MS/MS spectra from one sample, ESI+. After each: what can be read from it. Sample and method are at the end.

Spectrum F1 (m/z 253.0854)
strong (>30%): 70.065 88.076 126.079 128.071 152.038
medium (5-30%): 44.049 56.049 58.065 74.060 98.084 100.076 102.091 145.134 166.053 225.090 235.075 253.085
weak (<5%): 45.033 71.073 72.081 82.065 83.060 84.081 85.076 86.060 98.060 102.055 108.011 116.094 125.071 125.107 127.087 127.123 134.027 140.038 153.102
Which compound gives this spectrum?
Likely formula C8H16N2O5S ([M+H]+, ion C8H17N2O5S+). Likely class: Carboxylic acids and derivatives. tR 614 s. Energy setting: 35.
Chance of each structure for C8H16N2O5S [M+H]+: O=C1CN(CCO)CCN1CCS(=O)(=O)O (in silico), p=0.09; O=C1CN(CCS(=O)(=O)O)CCN1CCO (in silico), p=0.05; other, p=0.86

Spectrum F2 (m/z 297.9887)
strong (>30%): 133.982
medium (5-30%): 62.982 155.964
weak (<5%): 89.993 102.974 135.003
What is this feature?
Unassigned. tR 637 s. Energy setting: 35.

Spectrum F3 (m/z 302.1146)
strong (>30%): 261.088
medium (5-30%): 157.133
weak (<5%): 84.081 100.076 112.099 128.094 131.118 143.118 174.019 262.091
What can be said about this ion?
Composition C10H21N3NaO4S+; not identified further. Another ion of the same compound would help confirm this. tR 659 s. Energy setting: 35.

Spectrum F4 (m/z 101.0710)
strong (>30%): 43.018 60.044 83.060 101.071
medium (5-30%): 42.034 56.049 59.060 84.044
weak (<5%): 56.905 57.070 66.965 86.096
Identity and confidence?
Composition C4H9N2O+; not identified further. tR 586 s. Energy setting: 35.

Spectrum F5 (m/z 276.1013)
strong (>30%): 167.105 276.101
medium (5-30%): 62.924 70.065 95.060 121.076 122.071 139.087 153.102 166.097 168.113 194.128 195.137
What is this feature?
Level 4: C10H17N3O4S | [M+H]+. tR 619 s. Energy setting: 35.

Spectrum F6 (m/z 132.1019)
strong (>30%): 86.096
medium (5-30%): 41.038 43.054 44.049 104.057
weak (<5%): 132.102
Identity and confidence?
Likely formula C6H13NO2 ([M+H]+, ion C6H14NO2+). Likely class: Carboxylic acids and derivatives. tR 585 s. Energy setting: 35.
Chance of each structure for C6H13NO2 [M+H]+: Leucine, CC(C)CC(N)C(=O)O, p=0.10; other, p=0.90

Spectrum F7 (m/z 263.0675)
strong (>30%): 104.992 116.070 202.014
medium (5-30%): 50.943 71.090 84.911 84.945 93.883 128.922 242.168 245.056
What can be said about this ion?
Likely formula C7H16N2O5S ([M+Na]+, ion C7H16N2NaO5S+). Another ion of the same compound would help confirm this. tR 647 s. Energy setting: 35.

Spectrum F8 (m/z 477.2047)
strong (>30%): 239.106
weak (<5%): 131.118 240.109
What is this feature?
Composition C16H37N4O8S2+; not identified further. Likely class: Diazinanes. tR 655 s. Energy setting: 35.

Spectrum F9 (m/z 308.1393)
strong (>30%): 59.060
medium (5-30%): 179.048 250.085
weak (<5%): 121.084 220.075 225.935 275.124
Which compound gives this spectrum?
Best ion formula, uncertain: C18H18N3O2+. tR 580 s. Energy setting: 35.

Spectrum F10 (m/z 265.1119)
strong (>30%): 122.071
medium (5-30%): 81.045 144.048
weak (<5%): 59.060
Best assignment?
Fragments: 144.048 C6H10NOS+, 122.071 C6H8N3+, 81.045 C4H5N2+. Composition C12H17N4OS+; not identified further. Likely class: Diazines. tR 589 s. Energy setting: 35.

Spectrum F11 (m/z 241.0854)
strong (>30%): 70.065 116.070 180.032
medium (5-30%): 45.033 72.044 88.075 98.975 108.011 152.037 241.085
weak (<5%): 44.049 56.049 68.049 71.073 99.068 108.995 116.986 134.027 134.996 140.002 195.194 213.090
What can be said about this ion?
Likely formula C7H16N2O5S ([M+H]+, ion C7H17N2O5S+). tR 646 s. Energy setting: 35.
Chance of each structure for C7H16N2O5S [M+H]+: O=CN(CCO)CCNCCS(=O)(=O)O (in silico), p=0.22; other, p=0.78

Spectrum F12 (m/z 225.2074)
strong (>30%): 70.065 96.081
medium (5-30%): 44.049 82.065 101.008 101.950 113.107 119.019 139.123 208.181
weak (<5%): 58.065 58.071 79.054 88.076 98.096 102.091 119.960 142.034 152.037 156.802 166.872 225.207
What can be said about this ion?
Likely formula C12H24N4 ([M+H]+, ion C12H25N4+). tR 620 s. Energy setting: 35.
Chance of each structure for C12H24N4 [M+H]+: CC1CC2NC(C)NC3NC(C)CC(N1)C23, p=0.18; 5,12-dimethyl-1,4,8,11-tetrazacyclotetradeca-4,11-diene, CC1=NCCNCCC(C)=NCCNCC1, p=0.08; CC1CC2NC(C)CC3NC(C)CC(N1)N32, p=0.07; other, p=0.67

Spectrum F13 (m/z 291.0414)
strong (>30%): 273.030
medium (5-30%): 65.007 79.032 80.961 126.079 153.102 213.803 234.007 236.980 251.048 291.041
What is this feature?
Likely formula C8H16N2O5S ([M+K]+, ion C8H16KN2O5S+). Another ion of the same compound would help confirm this. tR 616 s. Energy setting: 35.

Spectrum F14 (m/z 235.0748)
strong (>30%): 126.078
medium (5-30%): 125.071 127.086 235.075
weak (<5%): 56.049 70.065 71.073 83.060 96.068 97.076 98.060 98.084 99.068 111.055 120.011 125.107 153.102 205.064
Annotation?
Composition C8H15N2O4S+; not identified further. Another ion of the same compound would help confirm this. tR 619 s. Energy setting: 35.

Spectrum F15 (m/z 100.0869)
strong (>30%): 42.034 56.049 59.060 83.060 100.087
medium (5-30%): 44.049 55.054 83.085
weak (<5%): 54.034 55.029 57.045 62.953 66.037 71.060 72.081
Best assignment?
Main product ions: 83.060 C4H7N2+, 59.060 C2H7N2+, 42.034 C2H4N+. Composition C4H10N3+; not identified further. Likely class: Organonitrogen compounds. tR 602 s. Energy setting: 35.

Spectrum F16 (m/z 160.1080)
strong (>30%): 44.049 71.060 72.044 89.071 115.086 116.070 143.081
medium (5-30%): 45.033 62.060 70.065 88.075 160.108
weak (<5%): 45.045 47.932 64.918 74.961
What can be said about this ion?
Composition C6H14N3O2+; not identified further. tR 607 s. Energy setting: 35.

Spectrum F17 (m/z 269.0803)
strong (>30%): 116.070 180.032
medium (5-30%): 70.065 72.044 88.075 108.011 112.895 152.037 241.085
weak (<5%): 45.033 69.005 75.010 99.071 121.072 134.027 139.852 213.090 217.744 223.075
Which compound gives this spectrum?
Likely formula C8H16N2O6S ([M+H]+, ion C8H17N2O6S+). tR 588 s. Energy setting: 35.
Chance of each structure for C8H16N2O6S [M+H]+: O=CN(CCO)CCN(C=O)CCS(=O)(=O)O, p=0.46; other, p=0.54

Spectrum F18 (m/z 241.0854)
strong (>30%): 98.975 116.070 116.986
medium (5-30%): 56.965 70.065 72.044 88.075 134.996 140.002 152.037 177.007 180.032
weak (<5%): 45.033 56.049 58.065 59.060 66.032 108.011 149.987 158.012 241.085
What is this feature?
Likely formula C7H16N2O5S ([M+H]+, ion C7H17N2O5S+). tR 585 s. Energy setting: 35.
Chance of each structure for C7H16N2O5S [M+H]+: O=CN(CCO)CCNCCS(=O)(=O)O (in silico), p=0.22; other, p=0.78

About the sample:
Sample origin: Homo sapiens
Instrument: Thermo Orbitrap Fusion Lumos Tribrid
Treatment: untreated control
Method: HILIC positive mode
Material: CAR-T cells
Health: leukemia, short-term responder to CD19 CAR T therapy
This injection: outcome: Short term responders
Study: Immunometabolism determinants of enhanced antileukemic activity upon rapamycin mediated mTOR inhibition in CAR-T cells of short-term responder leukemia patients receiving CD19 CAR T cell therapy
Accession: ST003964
